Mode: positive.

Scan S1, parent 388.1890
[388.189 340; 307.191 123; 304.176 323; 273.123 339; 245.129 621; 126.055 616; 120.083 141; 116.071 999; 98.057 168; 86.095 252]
C20H26N3O5+; most likely C20H25N3O5 as [M+H]+. No structure assigned. Confidence 0.95. RT 3.2 min.
Peaks: 116.071 = C5H10NO2+; 126.055 = C6H8NO2+; 245.129 = C14H17N2O2+; 273.123 = C15H17N2O3+; 388.189 = C20H26N3O5+ (precursor)
Candidates for C20H25N3O5 [M+H]+, with the chance of each: O=CN1CCCC1C(=O)NC(Cc1ccccc1)C(=O)N1CCCC1C(=O)O (in silico): 20%; other: 80%

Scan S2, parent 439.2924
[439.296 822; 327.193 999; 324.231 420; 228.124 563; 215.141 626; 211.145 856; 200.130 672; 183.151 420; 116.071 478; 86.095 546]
C22H39N4O5+; most likely C22H38N4O5 as [M+H]+. No structure assigned. Class: Polypeptides. Confidence 0.92. RT 3.4 min.
Peaks: 86.095 = C5H12N+; 116.071 = C5H10NO2+; 183.151 = C10H19N2O+; 200.130 = C10H18NO3+; 211.145 = C11H19N2O2+; 215.141 = C10H19N2O3+; 228.124 = C11H18NO4+; 439.296 = C22H39N4O5+ (precursor)

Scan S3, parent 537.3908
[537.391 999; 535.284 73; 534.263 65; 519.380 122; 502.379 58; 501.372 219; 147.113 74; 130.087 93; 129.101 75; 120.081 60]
Composition C30H53N2O6+; not identified further. Confidence 0.91. RT 3.8 min.
Peaks: 120.081 = C8H10N+; 129.101 = C6H13N2O+; 130.087 = C6H12NO2+; 147.113 = C6H15N2O2+; 501.372 = C30H49N2O4+ loss of 2 H2O; 519.380 = C30H51N2O5+ loss of H2O; 537.391 = C30H53N2O6+ (precursor)
Candidates for C30H52N2O6 [M+H]+, with the chance of each: Lys-CA, CC(CCC(=O)NC(CCCCN)C(=O)O)C1CCC2C3C(O)CC4CC(O)CCC4(C)C3CC(O)C12C: 5%; Lys-bMCA, CC(CCC(=O)NC(CCCCN)C(=O)O)C1CCC2C3C(O)C(O)C4CC(O)CCC4(C)C3CCC12C (in silico): 5%; CC(CCC(=O)NCCCCC(N)C(=O)O)C1CCC2C3C(O)C(O)C4CC(O)CCC4(C)C3CCC12C (in silico): 3%; other: 87%

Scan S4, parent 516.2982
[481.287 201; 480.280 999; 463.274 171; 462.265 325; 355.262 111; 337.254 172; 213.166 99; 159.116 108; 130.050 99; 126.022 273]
Formula C26H45NO7S, ion [M+H]+. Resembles taurohyocholic acid (CC(CCC(=O)NCCS(=O)(=O)O)C1CCC2C3C(O)C(O)C4CC(O)CCC4(C)C3CCC12C) but not peak for peak; possibly an isomer. Class: Lipids and lipid-like molecules / Steroids and steroid derivatives. RT 4.0 min.
Peaks: 126.022 = C2H8NO3S+; 355.262 = C24H35O2+; 463.274 = C23H43O7S+ loss of C3H3N; 480.280 = C26H42NO5S+ loss of 2 H2O

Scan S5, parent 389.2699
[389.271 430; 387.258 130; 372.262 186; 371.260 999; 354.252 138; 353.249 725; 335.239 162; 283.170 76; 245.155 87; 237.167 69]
Composition C24H37O4+; not identified further. Class: Steroids and steroid derivatives. Confidence 1.00. RT 4.3 min.
Peaks: 245.155 = C16H21O2+; 335.239 = C24H31O+ loss of 3 H2O; 353.249 = C24H33O2+ loss of 2 H2O; 371.260 = C24H35O3+ loss of H2O; 389.271 = C24H37O4+ (precursor)

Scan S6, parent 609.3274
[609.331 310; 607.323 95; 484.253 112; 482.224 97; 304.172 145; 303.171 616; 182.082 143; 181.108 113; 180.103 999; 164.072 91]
C33H45N4O7+; most likely C33H44N4O7 as [M+H]+. No structure assigned. Confidence 0.91. RT 4.7 min.
Peaks: 164.072 = C9H10NO2+; 180.103 = C10H14NO2+; 182.082 = C9H12NO3+; 303.171 = C17H23N2O3+; 484.253 = C31H34NO4+; 609.331 = C33H45N4O7+ (precursor)
Candidates for C33H44N4O7 [M+H]+, with the chance of each: CCC1=C(C)C(Cc2[nH]c(Cc3[nH]c(CC4NC(=O)C(C)=C4CCO)c(C)c3CCC(=O)O)c(CCC(=O)O)c2C)NC1=O: 12%; CCC1C(=O)NC(Cc2[nH]c(Cc3[nH]c(C=C4NC(=O)C(C)C4CC)c(C)c3CCC(=O)O)c(CCC(=O)O)c2C)C1=CO: 3%; other: 85%

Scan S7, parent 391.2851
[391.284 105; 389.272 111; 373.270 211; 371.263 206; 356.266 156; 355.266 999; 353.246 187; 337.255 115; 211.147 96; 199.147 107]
Composition C24H39O4+; not identified further. Class: Steroids and steroid derivatives. Confidence 1.00. RT 4.7 min.
Peaks: 199.147 = C15H19+; 211.147 = C16H19+; 337.255 = C24H33O+ loss of 3 H2O; 355.266 = C24H35O2+ loss of 2 H2O; 391.284 = C24H39O4+ (precursor)

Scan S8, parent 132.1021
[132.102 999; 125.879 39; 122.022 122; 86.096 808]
C6H14NO2+; most likely C6H13NO2 as [M+H]+. No structure assigned. Class: Carboxylic acids and derivatives. Confidence 0.95. RT 4.9 min.
Peaks: 86.096 = C5H12N+ loss of CH2O2; 132.102 = C6H14NO2+ (precursor)
Candidates for C6H13NO2 [M+H]+, with the chance of each: Isoleucine, CCC(C)C(N)C(=O)O: 27%; Leucine, CC(C)CC(N)C(=O)O: 4%; other: 69%

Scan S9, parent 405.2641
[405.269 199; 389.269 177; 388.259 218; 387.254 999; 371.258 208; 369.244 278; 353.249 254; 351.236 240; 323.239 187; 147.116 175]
Composition C24H37O5+; not identified further. Class: Steroids and steroid derivatives. Confidence 0.96. RT 4.9 min.
Peaks: 147.116 = C11H15+; 323.239 = C23H31O+ loss of CH6O4; 369.244 = C24H33O3+ loss of 2 H2O; 387.254 = C24H35O4+ loss of H2O; 405.269 = C24H37O5+ (precursor)

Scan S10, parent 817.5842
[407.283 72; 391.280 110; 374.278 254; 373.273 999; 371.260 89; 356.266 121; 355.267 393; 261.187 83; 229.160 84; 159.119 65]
Composition C48H81O10+; not identified further. Class: Steroids and steroid derivatives. Confidence 1.00. RT 4.9 min.
Peaks: 229.160 = C16H21O+; 261.187 = C17H25O2+; 355.267 = C24H35O2+; 371.260 = C24H35O3+; 373.273 = C24H37O3+; 407.283 = C24H39O5+
Candidates for C24H40O5 [2M+H]+, with the chance of each: cholic acid, CC(CCC(=O)O)C1CCC2C3C(O)CC4CC(O)CCC4(C)C3CC(O)C12C: 30%; 1,3,12-Trihydroxycholan-24-oic acid, CC(CCC(=O)O)C1CCC2C3CCC4CC(O)CC(O)C4(C)C3CC(O)C12C: 4%; 3alpha,11beta,12beta-Trihydroxy-5beta-cholan-24-oic Acid, CC(CCC(=O)O)C1CCC2C3CCC4CC(O)CCC4(C)C3C(O)C(O)C12C: 4%; 6a,12a-Dihydroxylithocholic acid, CC(CCC(=O)O)C1CCC2C3CC(O)C4CC(O)CCC4(C)C3CC(O)C12C: 3%; 3a,4b,12a-Trihydroxy-5b-cholanoic acid, CC(CCC(=O)O)C1CCC2C3CCC4C(O)C(O)CCC4(C)C3CC(O)C12C: 3%; other: 56%

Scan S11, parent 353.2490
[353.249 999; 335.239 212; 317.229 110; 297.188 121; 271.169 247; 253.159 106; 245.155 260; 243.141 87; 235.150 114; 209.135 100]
Composition C24H33O2+; not identified further. Class: Steroids and steroid derivatives. Possibly formed in the source. Confidence 1.00. RT 5.2 min.
Peaks: 209.135 = C16H17+; 235.150 = C18H19+; 245.155 = C16H21O2+; 253.159 = C18H21O+; 271.169 = C18H23O2+ loss of C6H10; 297.188 = C20H25O2+ loss of C4H8; 317.229 = C24H29+ loss of 2 H2O; 335.239 = C24H31O+ loss of H2O; 353.249 = C24H33O2+ (precursor)

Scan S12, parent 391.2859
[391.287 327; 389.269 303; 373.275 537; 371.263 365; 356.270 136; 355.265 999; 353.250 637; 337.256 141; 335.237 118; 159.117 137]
Composition C24H39O4+; not identified further. Confidence 1.00. RT 5.4 min.
Peaks: 159.117 = C12H15+; 337.256 = C24H33O+ loss of 3 H2O; 355.265 = C24H35O2+ loss of 2 H2O; 373.275 = C24H37O3+ loss of H2O; 391.287 = C24H39O4+ (precursor)

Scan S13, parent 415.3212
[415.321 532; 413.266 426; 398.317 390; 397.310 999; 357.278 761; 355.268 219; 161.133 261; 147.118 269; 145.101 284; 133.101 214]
Composition C27H43O3+; not identified further. Confidence 0.98. RT 5.8 min.
Peaks: 133.101 = C10H13+; 145.101 = C11H13+; 147.118 = C11H15+; 161.133 = C12H17+; 357.278 = C24H37O2+ loss of C3H6O; 397.310 = C27H41O2+ loss of H2O; 415.321 = C27H43O3+ (precursor)

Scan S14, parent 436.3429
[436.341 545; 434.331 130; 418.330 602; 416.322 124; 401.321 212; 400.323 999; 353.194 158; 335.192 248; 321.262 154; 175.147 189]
Composition C26H46NO4+; not identified further. Confidence 0.91. RT 5.8 min.
Peaks: 175.147 = C13H19+; 400.323 = C26H42NO2+ loss of 2 H2O; 418.330 = C26H44NO3+ loss of H2O; 436.341 = C26H46NO4+ (precursor)

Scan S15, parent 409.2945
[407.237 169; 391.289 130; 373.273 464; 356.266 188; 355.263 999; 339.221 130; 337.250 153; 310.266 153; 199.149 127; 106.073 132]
Composition C24H41O5+; not identified further. Confidence 0.97. RT 5.8 min.
Peaks: 199.149 = C15H19+; 355.263 = C24H35O2+ loss of 3 H2O; 373.273 = C24H37O3+ loss of 2 H2O; 391.289 = C24H39O4+ loss of H2O

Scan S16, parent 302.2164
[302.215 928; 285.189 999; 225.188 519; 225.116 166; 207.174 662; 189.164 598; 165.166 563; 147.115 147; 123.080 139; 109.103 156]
Composition C16H32NO2S+; not identified further. Confidence 0.97. RT 5.9 min.
Peaks: 109.103 = C8H13+; 123.080 = C8H11O+; 189.164 = C14H21+; 207.174 = C14H23O+ loss of C2H9NOS; 285.189 = C16H29O2S+ loss of NH3; 302.215 = C16H32NO2S+ (precursor)

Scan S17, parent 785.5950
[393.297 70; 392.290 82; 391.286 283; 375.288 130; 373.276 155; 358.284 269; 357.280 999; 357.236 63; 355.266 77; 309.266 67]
Composition C48H81O8+; not identified further. Class: Steroids and steroid derivatives. Confidence 1.00. RT 6.0 min.
Peaks: 355.266 = C24H35O2+; 357.280 = C24H37O2+; 373.276 = C24H37O3+; 375.288 = C24H39O3+; 391.286 = C24H39O4+; 393.297 = C24H41O4+
Candidates for C24H40O4 [2M+H]+, with the chance of each: ChenoDeoxyCholic acid, CC(CCC(=O)O)C1CCC2C3C(O)CC4CC(O)CCC4(C)C3CCC12C: 20%; Hyodeoxycholic acid, CC(CCC(=O)O)C1CCC2C3CC(O)C4CC(O)CCC4(C)C3CCC12C: 11%; Deoxycholic acid, CC(CCC(=O)O)C1CCC2C3CCC4CC(O)CCC4(C)C3CC(O)C12C: 10%; CC(CCC(=O)O)C1CCC2C3CCC4CC(O)CCC4(C)C3C(O)CC12C: 7%; 1beta,3alpha-Dihydroxy-5beta-cholan-24-oic Acid, CC(CCC(=O)O)C1CCC2C3CCC4CC(O)CC(O)C4(C)C3CCC12C: 6%; other: 46%

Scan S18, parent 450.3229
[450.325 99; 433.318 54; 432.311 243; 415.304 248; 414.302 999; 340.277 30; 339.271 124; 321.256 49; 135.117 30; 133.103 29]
C26H43NO5, [M+H]+: Glycoursodeoxycholic acid or an isomer (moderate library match). CC(CCC(O)=NCC(=O)O)C1CCC2C3C(O)CC4CC(O)CCC4(C)C3CCC12C Could also be Glycohyodeoxycholic acid (CC(CCC(=O)NCC(=O)O)C1CCC2C3CC(O)C4CC(O)CCC4(C)C3CCC12C). RT 6.0 min.
Peaks: 135.117 = C10H15+; 321.256 = C24H33+; 339.271 = C24H35O+; 414.302 = C26H40NO3+ loss of 2 H2O; 432.311 = C26H42NO4+ loss of H2O; 450.325 = C26H44NO5+ (precursor)

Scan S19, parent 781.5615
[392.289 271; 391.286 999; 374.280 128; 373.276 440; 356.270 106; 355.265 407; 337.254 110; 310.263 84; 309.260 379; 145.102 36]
Composition C48H77O8+; not identified further. Class: Steroids and steroid derivatives. Confidence 1.00. RT 6.3 min.
Peaks: 309.260 = C23H33+; 337.254 = C24H33O+; 355.265 = C24H35O2+; 373.276 = C24H37O3+; 391.286 = C24H39O4+

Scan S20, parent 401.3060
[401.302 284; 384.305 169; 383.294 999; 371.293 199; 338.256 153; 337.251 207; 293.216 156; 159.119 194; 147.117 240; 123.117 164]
Composition C26H41O3+; not identified further. Confidence 0.96. RT 6.6 min.
Peaks: 123.117 = C9H15+; 147.117 = C11H15+; 337.251 = C24H33O+ loss of C2H8O2; 371.293 = C25H39O2+ loss of CH2O; 383.294 = C26H39O2+ loss of H2O; 401.302 = C26H41O3+ (precursor)

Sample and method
Sample origin: Mus musculus
Mass spectrometer: maXis
Preparation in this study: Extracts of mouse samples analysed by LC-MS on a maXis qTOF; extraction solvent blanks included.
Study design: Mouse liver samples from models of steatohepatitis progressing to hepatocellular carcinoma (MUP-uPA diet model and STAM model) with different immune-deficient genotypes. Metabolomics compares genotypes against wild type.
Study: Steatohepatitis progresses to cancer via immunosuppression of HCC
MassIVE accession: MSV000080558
